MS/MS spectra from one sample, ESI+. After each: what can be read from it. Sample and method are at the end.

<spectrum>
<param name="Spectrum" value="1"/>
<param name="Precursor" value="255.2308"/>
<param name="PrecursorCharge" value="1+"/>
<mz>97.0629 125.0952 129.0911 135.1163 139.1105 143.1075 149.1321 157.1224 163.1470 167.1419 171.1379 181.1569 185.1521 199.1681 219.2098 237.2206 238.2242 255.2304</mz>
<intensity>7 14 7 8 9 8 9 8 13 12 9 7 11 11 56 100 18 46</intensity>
<ann>"" "C8H13O+" "C7H13O2+" "C10H15+" "C9H15O+" "C8H15O2+" "" "C9H17O2+ loss of C7H14" "" "C11H19O+ loss of C5H12O" "C10H19O2+ loss of C6H12" "C12H21O+ loss of C4H10O" "C11H21O2+ loss of C5H10" "C12H23O2+ loss of C4H8" "C16H27+ loss of 2 H2O" "C16H29O+ loss of H2O" "" "C16H31O2+ precursor"</ann>
</spectrum>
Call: The ion is C16H31O2+. (p = 1.00). Observed at 7.2 min.

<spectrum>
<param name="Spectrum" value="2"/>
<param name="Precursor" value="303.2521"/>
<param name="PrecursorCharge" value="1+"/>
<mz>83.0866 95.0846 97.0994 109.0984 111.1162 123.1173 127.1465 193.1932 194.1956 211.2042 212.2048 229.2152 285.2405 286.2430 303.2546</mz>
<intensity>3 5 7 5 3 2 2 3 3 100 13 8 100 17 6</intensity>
<ann>"C6H11+" "C7H11+" "" "" "C8H15+" "C9H15+" "" "C14H25+" "" "C14H27O+ loss of C3H8O3" "" "C14H29O2+ loss of C3H6O2" "C17H33O3+ loss of H2O" "" "C17H35O4+ precursor"</ann>
</spectrum>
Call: C17H34O4, [M+H]+: MG 14:0 or an isomer (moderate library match). Observed at 6.5 min.

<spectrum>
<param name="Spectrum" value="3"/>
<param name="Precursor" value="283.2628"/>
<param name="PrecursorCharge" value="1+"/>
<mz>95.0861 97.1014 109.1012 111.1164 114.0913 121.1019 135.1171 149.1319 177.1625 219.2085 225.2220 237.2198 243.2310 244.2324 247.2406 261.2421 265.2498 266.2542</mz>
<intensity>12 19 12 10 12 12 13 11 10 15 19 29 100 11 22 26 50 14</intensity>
<ann>"C7H11+" "C7H13+" "C8H13+" "C8H15+" "" "C9H13+" "C10H15+" "C11H17+" "" "" "C15H29O+ loss of C3H6O" "C16H29O+ loss of C2H6O" "C15H31O2+ loss of C3H4" "" "C18H31+ loss of 2 H2O" "" "" ""</ann>
</spectrum>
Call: The ion is C18H35O2+. (p = 1.00). Observed at 7.2 min.

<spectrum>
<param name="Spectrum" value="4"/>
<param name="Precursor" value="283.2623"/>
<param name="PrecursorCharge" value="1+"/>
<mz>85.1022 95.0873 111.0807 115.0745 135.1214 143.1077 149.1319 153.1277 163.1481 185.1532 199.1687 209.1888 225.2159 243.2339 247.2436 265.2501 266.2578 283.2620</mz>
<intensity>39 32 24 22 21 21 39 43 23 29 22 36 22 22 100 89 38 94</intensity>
<ann>"C6H13+" "" "C7H11O+" "C6H11O2+" "" "C8H15O2+" "C11H17+" "C10H17O+" "" "C11H21O2+ loss of C7H14" "C12H23O2+ loss of C6H12" "C14H25O+ loss of C4H10O" "" "" "C18H31+ loss of 2 H2O" "C18H33O+ loss of H2O" "" "C18H35O2+ precursor"</ann>
</spectrum>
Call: The ion is C18H35O2+. (p = 1.00). Observed at 7.7 min.

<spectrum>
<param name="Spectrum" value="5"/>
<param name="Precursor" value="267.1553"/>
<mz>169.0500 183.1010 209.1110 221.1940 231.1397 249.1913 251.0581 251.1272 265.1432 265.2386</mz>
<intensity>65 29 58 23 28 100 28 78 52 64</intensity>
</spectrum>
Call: Unassigned. Observed at 8.7 min.

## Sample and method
Organism: Homo sapiens
MS platform: maXis
Preparation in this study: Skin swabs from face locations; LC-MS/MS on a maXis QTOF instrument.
Sample: material: facial skin swab; treatment: Colgate facial cleanser; time: day 1, 4 hours after first use
Study: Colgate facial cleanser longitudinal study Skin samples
Keywords: Facial cleanser, skin, temporal
